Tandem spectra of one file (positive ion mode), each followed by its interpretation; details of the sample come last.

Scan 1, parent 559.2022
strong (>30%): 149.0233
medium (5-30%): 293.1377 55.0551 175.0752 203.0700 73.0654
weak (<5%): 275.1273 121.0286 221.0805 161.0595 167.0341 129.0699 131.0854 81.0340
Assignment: Formula only (level 4): C25H34O14, [M+H]+. Collision energy 27.5.
Peaks: 55.0551 = C4H7+ | 73.0654 = C4H9O+ | 149.0233 = C8H5O3+ | 175.0752 = C11H11O2+ | 203.0700 = C12H11O3+ | 275.1273 = C16H19O4+ | 293.1377 = C16H21O5+

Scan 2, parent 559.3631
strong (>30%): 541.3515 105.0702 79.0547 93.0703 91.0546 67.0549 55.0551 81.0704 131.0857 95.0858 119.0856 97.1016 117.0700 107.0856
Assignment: Composition C33H51O7+; not identified further. (p = 0.95). Collision energy 27.5.
Peaks: 55.0551 = C4H7+ | 67.0549 = C5H7+ | 79.0547 = C6H7+ | 81.0704 = C6H9+ | 91.0546 = C7H7+ | 93.0703 = C7H9+ | 95.0858 = C7H11+ | 97.1016 = C7H13+ | 105.0702 = C8H9+ | 107.0856 = C8H11+ | 117.0700 = C9H9+ | 119.0856 = C9H11+ | 131.0857 = C10H11+ | 541.3515 = C33H49O6+ (loss of H2O)

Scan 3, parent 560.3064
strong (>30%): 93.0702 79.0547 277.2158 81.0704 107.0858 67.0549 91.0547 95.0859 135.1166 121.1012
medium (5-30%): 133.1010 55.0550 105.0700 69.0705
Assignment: Ion C27H46NO11+, likely [M+NH4]+ of C27H42O11; structure open. (p = 0.98). Collision energy 27.5.
Peaks: 55.0550 = C4H7+ | 67.0549 = C5H7+ | 69.0705 = C5H9+ | 79.0547 = C6H7+ | 81.0704 = C6H9+ | 91.0547 = C7H7+ | 93.0702 = C7H9+ | 95.0859 = C7H11+ | 105.0700 = C8H9+ | 107.0858 = C8H11+ | 121.1012 = C9H13+ | 133.1010 = C10H13+ | 135.1166 = C10H15+ | 277.2158 = C18H29O2+

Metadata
Species named by the depositors: Alsophila spinulosa
Mass spectrometer: Q Exactive
Title: Reference metabolome of Alsophila spinulosa, several tissues, redundant spectra removed
